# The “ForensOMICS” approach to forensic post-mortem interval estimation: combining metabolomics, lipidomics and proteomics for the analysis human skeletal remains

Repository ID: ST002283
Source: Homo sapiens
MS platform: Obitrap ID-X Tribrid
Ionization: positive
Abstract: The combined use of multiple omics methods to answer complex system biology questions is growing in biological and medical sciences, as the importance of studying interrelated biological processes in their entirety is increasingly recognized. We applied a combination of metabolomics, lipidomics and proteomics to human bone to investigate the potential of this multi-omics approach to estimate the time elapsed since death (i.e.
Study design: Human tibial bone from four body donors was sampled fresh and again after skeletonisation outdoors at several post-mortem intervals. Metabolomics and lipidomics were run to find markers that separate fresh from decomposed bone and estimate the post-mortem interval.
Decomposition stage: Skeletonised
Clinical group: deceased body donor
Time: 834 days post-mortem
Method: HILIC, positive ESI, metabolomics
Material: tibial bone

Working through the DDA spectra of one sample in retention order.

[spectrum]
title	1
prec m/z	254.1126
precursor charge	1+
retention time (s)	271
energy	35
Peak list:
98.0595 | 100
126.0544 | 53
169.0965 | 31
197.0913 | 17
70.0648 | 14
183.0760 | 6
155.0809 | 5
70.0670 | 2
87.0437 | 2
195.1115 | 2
Composition C11H16N3O4+; not identified further.
Fragment ions: m/z 70.0648 C4H8N+ loss of C7H8N2O4; m/z 98.0595 C5H8NO+ loss of C6H8N2O3; m/z 126.0544 C6H8NO2+ loss of C5H8N2O2; m/z 155.0809 C7H11N2O2+ loss of C4H5NO2; m/z 169.0965 C8H13N2O2+ loss of C3H3NO2; m/z 183.0760 C8H11N2O3+ loss of C3H5NO; m/z 197.0913 C9H13N2O3+ loss of C2H3NO

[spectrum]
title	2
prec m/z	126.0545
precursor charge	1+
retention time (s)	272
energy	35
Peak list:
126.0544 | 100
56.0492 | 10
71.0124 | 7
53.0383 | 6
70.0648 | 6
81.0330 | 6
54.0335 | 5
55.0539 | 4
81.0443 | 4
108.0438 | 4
Composition C6H8NO2+; not identified further.
Fragment ions: m/z 53.0383 C4H5+ loss of C2H3NO2; m/z 54.0335 C3H4N+ loss of C3H4O2; m/z 55.0539 C4H7+ loss of C2HNO2; m/z 56.0492 C3H6N+ loss of C3H2O2; m/z 70.0648 C4H8N+ loss of C2O2; m/z 71.0124 C3H3O2+ loss of C3H5N; m/z 81.0330 C5H5O+ loss of CH3NO; m/z 108.0438 C6H6NO+ loss of H2O; m/z 126.0544 C6H8NO2+ (precursor)

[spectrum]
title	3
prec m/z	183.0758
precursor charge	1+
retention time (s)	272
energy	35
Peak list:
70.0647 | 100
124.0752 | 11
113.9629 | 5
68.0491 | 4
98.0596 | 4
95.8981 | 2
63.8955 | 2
Composition C8H11N2O3+; not identified further.
Fragment ions: m/z 68.0491 C4H6N+ loss of C4H5NO3; m/z 70.0647 C4H8N+ loss of C4H3NO3; m/z 124.0752 C7H10NO+ loss of CHNO2

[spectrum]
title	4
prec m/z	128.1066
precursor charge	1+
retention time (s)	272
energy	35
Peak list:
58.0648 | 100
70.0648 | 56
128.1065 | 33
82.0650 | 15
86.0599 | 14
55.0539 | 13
Composition C7H14NO+; not identified further.
Fragment ions: m/z 55.0539 C4H7+ loss of C3H7NO; m/z 58.0648 C3H8N+ loss of C4H6O; m/z 70.0648 C4H8N+ loss of C3H6O; m/z 82.0650 C5H8N+ loss of C2H6O; m/z 86.0599 C4H8NO+ loss of C3H6; m/z 128.1065 C7H14NO+ (precursor)

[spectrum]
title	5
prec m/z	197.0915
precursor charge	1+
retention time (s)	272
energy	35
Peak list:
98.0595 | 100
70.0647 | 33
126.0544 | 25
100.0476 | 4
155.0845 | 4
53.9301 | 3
Composition C9H13N2O3+; not identified further.
Chance of each structure for C9H14N2O4 [M+H-H2O]+: 2-[[2-(2-oxopyrrolidin-1-yl)acetyl]amino]propanoic acid, CC(NC(=O)CN1CCCC1=O)C(=O)O (23%); other (77%)
Fragment ions: m/z 70.0647 C4H8N+ loss of C5H5NO3; m/z 98.0595 C5H8NO+ loss of C4H5NO2; m/z 126.0544 C6H8NO2+ loss of C3H5NO

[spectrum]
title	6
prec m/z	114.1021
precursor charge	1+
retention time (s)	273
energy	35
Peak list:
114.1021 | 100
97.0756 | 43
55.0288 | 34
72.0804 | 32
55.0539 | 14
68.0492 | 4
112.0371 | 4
Composition C5H12N3+; not identified further. Possibly formed in the source.
Fragment ions: m/z 55.0288 C2H3N2+ loss of C3H9N; m/z 55.0539 C4H7+ loss of CH5N3; m/z 68.0492 C4H6N+ loss of CH6N2; m/z 72.0804 C4H10N+ loss of CH2N2; m/z 97.0756 C5H9N2+ loss of NH3; m/z 114.1021 C5H12N3+ (precursor)

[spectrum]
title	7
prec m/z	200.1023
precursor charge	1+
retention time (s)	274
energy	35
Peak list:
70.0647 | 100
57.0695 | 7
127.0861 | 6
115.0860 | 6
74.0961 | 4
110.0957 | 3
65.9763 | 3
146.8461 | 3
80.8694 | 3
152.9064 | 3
Ion C8H14N3O3+, likely [M+H]+ of C8H13N3O3; structure open.
Chance of each structure for C8H13N3O3 [M+H]+: 1-(2-formamidoacetyl)pyrrolidine-2-carboxamide, NC(=O)C1CCCN1C(=O)CNC=O (42%); other (58%)
Fragment ions: m/z 57.0695 C4H9+ loss of C4H5N3O3; m/z 70.0647 C4H8N+ loss of C4H6N2O3; m/z 115.0860 C5H11N2O+ loss of C3H3NO2; m/z 127.0861 C6H11N2O+ loss of C2H3NO2

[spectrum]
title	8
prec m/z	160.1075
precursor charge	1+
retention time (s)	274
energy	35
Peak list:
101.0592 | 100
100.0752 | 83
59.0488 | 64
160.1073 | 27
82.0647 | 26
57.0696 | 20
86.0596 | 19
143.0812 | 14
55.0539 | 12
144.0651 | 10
Ion C6H14N3O2+, likely [M+H]+ of C6H13N3O2; structure open.
Chance of each structure for C6H13N3O2 [M+H]+: delta-guanidinovaleric acid, N=C(N)NCCCCC(=O)O (34%); other (66%)
Fragment ions: m/z 55.0539 C4H7+ loss of C2H7N3O2; m/z 57.0696 C4H9+ loss of C2H5N3O2; m/z 59.0488 C3H7O+ loss of C3H7N3O; m/z 82.0647 C5H8N+ loss of CH6N2O2; m/z 86.0596 C4H8NO+ loss of C2H6N2O; m/z 100.0752 C5H10NO+ loss of CH4N2O; m/z 101.0592 C5H9O2+ loss of CH5N3; m/z 143.0812 C6H11N2O2+ loss of NH3; m/z 160.1073 C6H14N3O2+ (precursor)

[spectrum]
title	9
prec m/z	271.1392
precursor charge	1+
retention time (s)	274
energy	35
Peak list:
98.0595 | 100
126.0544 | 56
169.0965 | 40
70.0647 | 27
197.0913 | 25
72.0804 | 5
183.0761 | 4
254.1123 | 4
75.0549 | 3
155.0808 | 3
Ion C11H19N4O4+, likely [M+H]+ of C11H18N4O4; structure open.
Chance of each structure for C11H18N4O4 [M+H]+: CC(NC(=O)C1CCCN1C=O)C(=O)NCC(N)=O (in silico) (15%); other (85%)
Fragment ions: m/z 70.0647 C4H8N+; m/z 72.0804 C4H10N+ loss of C7H9N3O4; m/z 98.0595 C5H8NO+ loss of C6H11N3O3; m/z 126.0544 C6H8NO2+ loss of C5H11N3O2; m/z 169.0965 C8H13N2O2+ loss of C3H6N2O2; m/z 183.0761 C8H11N2O3+ loss of C3H8N2O; m/z 197.0913 C9H13N2O3+ loss of C2H6N2O

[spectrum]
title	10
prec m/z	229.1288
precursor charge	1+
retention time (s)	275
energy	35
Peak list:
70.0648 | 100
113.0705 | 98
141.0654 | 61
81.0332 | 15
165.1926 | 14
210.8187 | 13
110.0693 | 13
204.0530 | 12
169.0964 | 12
Ion C9H17N4O3+, likely [M+H]+ of C9H16N4O3; structure open. Class: Carboxylic acids and derivatives.
Chance of each structure for C9H16N4O3 [M+H]+: CC(NC(=O)C1CCCN1C(N)=O)C(N)=O (in silico) (10%); other (90%)
Fragment ions: m/z 70.0648 C4H8N+ loss of C5H9N3O3; m/z 81.0332 C5H5O+ loss of C4H12N4O2; m/z 113.0705 C5H9N2O+ loss of C4H8N2O2; m/z 141.0654 C6H9N2O2+ loss of C3H8N2O; m/z 169.0964 C8H13N2O2+ loss of CH4N2O

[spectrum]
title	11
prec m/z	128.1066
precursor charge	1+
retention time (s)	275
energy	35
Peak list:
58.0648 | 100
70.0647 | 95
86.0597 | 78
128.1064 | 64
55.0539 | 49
Composition C7H14NO+; not identified further.
Fragment ions: m/z 55.0539 C4H7+ loss of C3H7NO; m/z 58.0648 C3H8N+ loss of C4H6O; m/z 70.0647 C4H8N+ loss of C3H6O; m/z 86.0597 C4H8NO+ loss of C3H6; m/z 128.1064 C7H14NO+ (precursor)

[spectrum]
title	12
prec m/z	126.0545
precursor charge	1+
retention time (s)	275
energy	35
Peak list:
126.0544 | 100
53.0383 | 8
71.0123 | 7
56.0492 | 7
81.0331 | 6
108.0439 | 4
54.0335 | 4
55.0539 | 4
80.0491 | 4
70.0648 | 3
Composition C6H8NO2+; not identified further.
Fragment ions: m/z 53.0383 C4H5+ loss of C2H3NO2; m/z 54.0335 C3H4N+ loss of C3H4O2; m/z 55.0539 C4H7+ loss of C2HNO2; m/z 56.0492 C3H6N+ loss of C3H2O2; m/z 70.0648 C4H8N+ loss of C2O2; m/z 71.0123 C3H3O2+ loss of C3H5N; m/z 80.0491 C5H6N+ loss of CH2O2; m/z 81.0331 C5H5O+ loss of CH3NO; m/z 108.0439 C6H6NO+ loss of H2O; m/z 126.0544 C6H8NO2+ (precursor)
